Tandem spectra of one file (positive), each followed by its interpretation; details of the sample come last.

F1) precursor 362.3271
strong (>30%): 89.060 107.070 [C4H11O3+] 247.227 [C14H31O3+ (loss of C6H13NO)]
medium (5-30%): 85.101 [C6H13+] 87.044 [C4H7O2+] 99.081 [C6H11O+] 229.216 [C14H29O2+ (loss of C6H15NO2)]
weak (<5%): 120.089
ID: Likely formula C20H40O4 ([M+NH4]+, ion C20H44NO4+). RT 11.1 min.

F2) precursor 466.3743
strong (>30%): 85.101 [C6H13+] 87.044 [C4H7O2+] 89.060 101.060 [C5H9O2+]
medium (5-30%): 87.081 [C5H11O+] 99.117 [C7H15+] 103.075 [C5H11O2+] 115.076 [C6H11O2+] 117.055 [C5H9O3+] 131.107 [C7H15O2+] 133.086 141.164 [C10H21+] 229.216 [C14H29O2+] 243.232 [C15H31O2+]
ID: Likely formula C24H48O7 ([M+NH4]+, ion C24H52NO7+). RT 11.1 min.
Candidates for C24H48O7 [M+NH4]+, with the chance of each: C=COCCOCCOCCOCCOCCOCCOCCCCCCCCCC: 0.21; other: 0.79

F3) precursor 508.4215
strong (>30%): 85.101 [C6H13+] 89.060 133.086 243.232 [C15H31O2+] 393.321 [C21H45O6+ (loss of C6H13NO)]
medium (5-30%): 87.044 [C4H7O2+] 87.081 [C5H11O+] 99.117 [C7H15+] 103.075 [C5H11O2+] 141.164 [C10H21+] 177.112 185.190 [C12H25O+] 229.217 [C14H29O2+] 508.422 [C27H58NO7+ (precursor)]
ID: Likely formula C27H54O7 ([M+NH4]+, ion C27H58NO7+). RT 11.2 min.

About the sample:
Source given for the study: environmental samples
Instrument: Q Exactive
Preparation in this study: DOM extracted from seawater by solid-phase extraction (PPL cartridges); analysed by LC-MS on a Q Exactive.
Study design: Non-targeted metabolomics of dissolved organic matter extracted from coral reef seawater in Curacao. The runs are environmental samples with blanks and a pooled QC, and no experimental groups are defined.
Method: Q Exactive LC-MS
Extract: solid-phase extraction (PPL)
Setting: coral reef
Material: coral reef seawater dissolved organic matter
Title: DOM - Curacao Coral Reef
Repository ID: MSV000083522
